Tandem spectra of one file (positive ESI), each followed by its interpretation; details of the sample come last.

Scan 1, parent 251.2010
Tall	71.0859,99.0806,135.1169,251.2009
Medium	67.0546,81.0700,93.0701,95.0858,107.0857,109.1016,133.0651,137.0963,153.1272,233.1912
Composition C16H27O2+; not identified further. RT = 695 s.
Candidates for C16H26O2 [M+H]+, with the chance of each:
  (6,6-dimethyl-2-bicyclo[3.1.1]hept-2-enyl)methyl hexanoate, CCCCCC(=O)OCC1=CCC2CC1C2(C)C: 0.24
  hexadeca-7,9-diene-6,11-dione, CCCCCC(=O)C=CC=CC(=O)CCCCC: 0.13
  2-adamantyl hexanoate, CCCCCC(=O)OC1C2CC3CC(C2)CC1C3: 0.03
  not listed: 0.60
Peak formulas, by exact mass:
  m/z 67.0546 C5H7+
  m/z 71.0859 C5H11+
  m/z 81.0700 C6H9+
  m/z 93.0701 C7H9+
  m/z 95.0858 C7H11+
  m/z 99.0806 C6H11O+
  m/z 107.0857 C8H11+
  m/z 109.1016 C8H13+
  m/z 133.0651 C9H9O+
  m/z 135.1169 C10H15+
  m/z 137.0963 C9H13O+
  m/z 153.1272 C10H17O+ (C6H10O lost)
  m/z 233.1912 C16H25O+ (H2O lost)
  m/z 251.2009 C16H27O2+ precursor

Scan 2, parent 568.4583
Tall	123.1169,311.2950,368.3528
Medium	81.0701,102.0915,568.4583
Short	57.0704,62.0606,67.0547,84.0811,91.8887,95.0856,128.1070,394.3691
Composition C33H62NO6+; not identified further. Likely class: Fatty Acyls. RT = 696 s.
Peak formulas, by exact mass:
  m/z 62.0606 C2H8NO+
  m/z 81.0701 C6H9+
  m/z 84.0811 C5H10N+
  m/z 102.0915 C5H12NO+
  m/z 123.1169 C9H15+
  m/z 311.2950 C20H39O2+
  m/z 368.3528 C23H46NO2+
  m/z 394.3691 C25H48NO2+
  m/z 568.4583 C33H62NO6+ precursor

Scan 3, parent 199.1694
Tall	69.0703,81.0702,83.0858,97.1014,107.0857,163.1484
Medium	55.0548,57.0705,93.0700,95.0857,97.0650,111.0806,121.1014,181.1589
Composition C12H23O2+; not identified further. RT = 697 s.
Candidates, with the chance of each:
  5-Dodecanolide, CCCCCCCC1CCCC(=O)O1 as [M+H]+: 0.09
  3-hydroxylauric acid, CCCCCCCCCC(O)CC(=O)O as [M+H-H2O]+: 0.06
  12-Hydroxy lauric acid, O=C(O)CCCCCCCCCCCO as [M+H-H2O]+: 0.04
  not listed: 0.81
Peak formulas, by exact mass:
  m/z 55.0548 C4H7+
  m/z 57.0705 C4H9+
  m/z 69.0703 C5H9+
  m/z 81.0702 C6H9+
  m/z 83.0858 C6H11+
  m/z 93.0700 C7H9+
  m/z 95.0857 C7H11+
  m/z 97.0650 C6H9O+
  m/z 97.1014 C7H13+
  m/z 107.0857 C8H11+ (C4H12O2 lost)
  m/z 111.0806 C7H11O+ (C5H12O lost)
  m/z 121.1014 C9H13+ (C3H10O2 lost)
  m/z 163.1484 C12H19+ (2 H2O lost)
  m/z 181.1589 C12H21O+ (H2O lost)

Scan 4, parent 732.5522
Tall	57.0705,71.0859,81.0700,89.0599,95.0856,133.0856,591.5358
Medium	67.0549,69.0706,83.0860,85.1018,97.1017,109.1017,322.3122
Fragments are those of a phosphatidylethanolamine. Mass fits PE 35:1, C40H78NO8P, as [M+H]+. RT = 697 s.
Peak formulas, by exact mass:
  m/z 57.0705 C4H9+
  m/z 67.0549 C5H7+
  m/z 69.0706 C5H9+
  m/z 71.0859 C5H11+
  m/z 81.0700 C6H9+
  m/z 83.0860 C6H11+
  m/z 85.1018 C6H13+
  m/z 95.0856 C7H11+
  m/z 97.1017 C7H13+
  m/z 109.1017 C8H13+
  m/z 591.5358 C38H71O4+

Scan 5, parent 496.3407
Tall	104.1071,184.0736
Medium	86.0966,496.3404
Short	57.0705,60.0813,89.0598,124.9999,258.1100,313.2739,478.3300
lysophosphatidylcholine; LPC 16:0; C24H50NO7P; [M+H]+. RT = 697 s.
Peak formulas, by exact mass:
  m/z 60.0813 C3H10N+
  m/z 86.0966 C5H12N+
  m/z 104.1071 C5H14NO+
  m/z 124.9999 C2H6O4P+
  m/z 184.0736 C5H15NO4P+
  m/z 478.3300 C24H49NO6P+ (H2O lost)
  m/z 496.3404 C24H51NO7P+ precursor

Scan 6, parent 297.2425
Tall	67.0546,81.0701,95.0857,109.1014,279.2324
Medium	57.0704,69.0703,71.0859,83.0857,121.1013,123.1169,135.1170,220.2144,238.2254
Composition C18H33O3+; not identified further. RT = 698 s.
Peak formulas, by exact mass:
  m/z 57.0704 C4H9+
  m/z 67.0546 C5H7+
  m/z 69.0703 C5H9+
  m/z 71.0859 C5H11+
  m/z 81.0701 C6H9+
  m/z 83.0857 C6H11+
  m/z 95.0857 C7H11+
  m/z 109.1014 C8H13+
  m/z 121.1013 C9H13+
  m/z 123.1169 C9H15+
  m/z 135.1170 C10H15+
  m/z 279.2324 C18H31O2+ (H2O lost)

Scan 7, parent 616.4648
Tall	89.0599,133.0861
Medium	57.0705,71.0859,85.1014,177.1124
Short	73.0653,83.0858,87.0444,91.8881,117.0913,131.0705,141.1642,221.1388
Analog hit: Polidocanol | CCCCCCCCCCCCOCCOCCOCCOCCOCCOCCOCCOCCOCCO | [M+NH4]+ | delta +15.9949 | +O. That gives C30H62O11 ([M+NH4]+). Suggests an extra oxygen (hydroxylated or oxidized form). Treat the relationship as a lead only. RT = 700 s.
Peak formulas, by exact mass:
  m/z 57.0705 C4H9+
  m/z 71.0859 C5H11+
  m/z 73.0653 C4H9O+
  m/z 83.0858 C6H11+
  m/z 85.1014 C6H13+
  m/z 87.0444 C4H7O2+
  m/z 89.0599 C4H9O2+
  m/z 117.0913 C6H13O2+
  m/z 131.0705 C6H11O3+
  m/z 133.0861 C6H13O3+
  m/z 177.1124 C8H17O4+
  m/z 221.1388 C10H21O5+

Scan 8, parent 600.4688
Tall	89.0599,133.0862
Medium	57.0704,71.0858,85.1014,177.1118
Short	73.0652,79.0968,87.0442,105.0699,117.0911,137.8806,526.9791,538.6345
C30H62O10, seen as [M+NH4]+. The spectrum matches Polidocanol, CCCCCCCCCCCCOCCOCCOCCOCCOCCOCCOCCOCCOCCO (MSI level 2). Chain isomers are possible. Compound class: Organic oxygen compounds / Organooxygen compounds. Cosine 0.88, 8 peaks. RT = 701 s.
Peak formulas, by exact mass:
  m/z 57.0704 C4H9+
  m/z 71.0858 C5H11+
  m/z 73.0652 C4H9O+
  m/z 85.1014 C6H13+
  m/z 89.0599 C4H9O2+
  m/z 117.0911 C6H13O2+
  m/z 133.0862 C6H13O3+
  m/z 177.1118 C8H17O4+

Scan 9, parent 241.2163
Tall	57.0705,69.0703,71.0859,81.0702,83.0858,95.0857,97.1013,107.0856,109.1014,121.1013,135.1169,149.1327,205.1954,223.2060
Level 3: related to the [M+H-H2O]+ ion of 16-hydroxypalmitic acid, O=C(O)CCCCCCCCCCCCCCCO, with -CH2 (-14.0157 Da). Ion formula C15H29O2+. RT = 702 s.
Peak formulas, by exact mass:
  m/z 57.0705 C4H9+
  m/z 69.0703 C5H9+
  m/z 71.0859 C5H11+
  m/z 81.0702 C6H9+
  m/z 83.0858 C6H11+
  m/z 95.0857 C7H11+
  m/z 97.1013 C7H13+
  m/z 107.0856 C8H11+
  m/z 109.1014 C8H13+
  m/z 121.1013 C9H13+
  m/z 205.1954 C15H25+ (2 H2O lost)
  m/z 223.2060 C15H27O+ (H2O lost)

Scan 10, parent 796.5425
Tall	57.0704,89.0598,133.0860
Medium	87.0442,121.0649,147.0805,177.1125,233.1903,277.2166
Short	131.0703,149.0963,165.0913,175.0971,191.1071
Likely formula C40H74O14 ([M+NH4]+, ion C40H78NO14+). RT = 702 s.
Candidates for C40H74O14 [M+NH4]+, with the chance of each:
  Triton X-100.13, CC(C)(C)CC(C)(C)c1ccc(OCCOCCOCCOCCOCCOCCOCCOCCOCCOCCOCCOCCOCCO)cc1: 0.48
  CCCCCCCCc1ccc(OCCOCCOCCOCCOCCOCCOCCOCCOCCOCCOCCOCCOCCO)cc1: 0.15
  not listed: 0.37
Peak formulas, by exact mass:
  m/z 57.0704 C4H9+
  m/z 87.0442 C4H7O2+
  m/z 89.0598 C4H9O2+
  m/z 121.0649 C8H9O+
  m/z 131.0703 C6H11O3+
  m/z 133.0860 C6H13O3+
  m/z 147.0805 C10H11O+
  m/z 149.0963 C10H13O+
  m/z 165.0913 C10H13O2+
  m/z 175.0971 C8H15O4+
  m/z 177.1125 C8H17O4+
  m/z 233.1903 C16H25O+
  m/z 277.2166 C18H29O2+

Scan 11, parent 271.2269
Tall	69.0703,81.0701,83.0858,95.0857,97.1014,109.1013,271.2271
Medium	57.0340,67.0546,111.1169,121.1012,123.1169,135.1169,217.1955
Level 3: related to FA 16:1, with +O (+15.9949 Da). Formula C16H30O3, [M+H]+. Suggests an extra oxygen (hydroxylated or oxidized form). The link is tentative. RT = 705 s.
Peak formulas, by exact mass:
  m/z 57.0340 C3H5O+
  m/z 67.0546 C5H7+
  m/z 69.0703 C5H9+
  m/z 81.0701 C6H9+
  m/z 83.0858 C6H11+
  m/z 95.0857 C7H11+
  m/z 97.1014 C7H13+
  m/z 109.1013 C8H13+
  m/z 111.1169 C8H15+
  m/z 121.1012 C9H13+
  m/z 123.1169 C9H15+
  m/z 135.1169 C10H15+
  m/z 271.2271 C16H31O3+ precursor

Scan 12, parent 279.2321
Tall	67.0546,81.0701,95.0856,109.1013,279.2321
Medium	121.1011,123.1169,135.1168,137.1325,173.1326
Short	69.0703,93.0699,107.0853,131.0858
Composition C18H31O2+; not identified further. Likely class: Fatty Acyls. RT = 705 s.
Peak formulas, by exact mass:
  m/z 67.0546 C5H7+
  m/z 69.0703 C5H9+
  m/z 81.0701 C6H9+
  m/z 93.0699 C7H9+
  m/z 95.0856 C7H11+
  m/z 107.0853 C8H11+
  m/z 109.1013 C8H13+
  m/z 121.1011 C9H13+
  m/z 123.1169 C9H15+
  m/z 131.0858 C10H11+
  m/z 135.1168 C10H15+
  m/z 137.1325 C10H17+
  m/z 279.2321 C18H31O2+ precursor

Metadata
Source given for the study: 818|Bacteroides thetaiotaomicron
Acquired on: Q Exactive
Study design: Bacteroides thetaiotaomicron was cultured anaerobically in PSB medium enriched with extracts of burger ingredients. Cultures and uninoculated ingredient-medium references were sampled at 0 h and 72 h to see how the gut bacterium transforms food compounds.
Treatment: Cheese extract
Method: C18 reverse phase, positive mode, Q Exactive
Extract: C18 SPE, methanol-water (1:1)
Time: 0 h
Medium: PSB
Data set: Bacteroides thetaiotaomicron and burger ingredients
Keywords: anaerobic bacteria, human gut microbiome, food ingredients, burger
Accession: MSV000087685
